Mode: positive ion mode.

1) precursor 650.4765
strong (>30%): 509.455 [C32H61O4+] 285.240 [C17H33O3+]
medium (5-30%): 510.509 510.455 509.517 508.511 [C33H66NO2+] 508.396 507.495 454.969 428.051 424.276 397.185 383.008 380.910 364.259 [C18H39NO4P+] 298.247 290.837 286.245 279.264 275.276 268.261 [C17H34NO+] 257.217 211.205 [C14H27O+] 155.007 110.104 110.004 109.100 [C8H13+] 96.087
What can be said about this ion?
Lipid: PE 29:0 (C34H68NO8P, [M+H]+). Sum composition; the individual chains are not resolved. tR 477 s.

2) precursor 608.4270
strong (>30%): 468.410 467.408 [C29H55O4+]
medium (5-30%): 469.413 312.293 311.293 [C20H39O2+] 299.258 [C18H35O3+] 285.237 283.292 261.173 254.245 251.230 240.225 238.944 236.168 226.218 [C14H28NO+] 211.204 [C14H27O+] 196.093 195.140 184.881 183.174 [C12H23O+] 165.172 153.853 124.113 [C8H14N+] 123.117 [C9H15+] 111.118 [C8H15+] 96.089 95.088 85.099
Identity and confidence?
[M+H]+ of PE 26:0, C31H62NO8P (rule-based lipid annotation). tR 573 s.

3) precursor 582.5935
strong (>30%): 299.303 [C18H39N2O+] 282.278 [C18H36NO+] 281.300
medium (5-30%): 579.363 548.378 538.529 [C33H68N3O2+ (C3H8 lost)] 538.323 537.536 [C34H69N2O2+ (C2H7N lost)] 534.345 519.524 [C34H67N2O+ (C2H9NO lost)] 502.506 [C33H64N3+ (C3H12O2 lost)] 446.357 381.182 347.022 342.835 310.322 [C19H40N3+] 300.306 296.308 293.863 284.287 283.278 278.820 237.117 218.039 195.099 177.126 [C12H17O+] 148.922 133.920
Which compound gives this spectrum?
Ion formula C36H76N3O2+; adduct and structure open. Another ion of the same compound would help confirm this. tR 630 s.

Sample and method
Source given for the study: Homo sapiens
MS platform: maXis
Preparation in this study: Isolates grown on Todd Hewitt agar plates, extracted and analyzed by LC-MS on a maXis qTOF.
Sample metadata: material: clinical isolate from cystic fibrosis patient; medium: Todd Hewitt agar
Title: CF Strains Todd Hewitt Agar
Tags: Cystic fibrosis, bacterial isolates
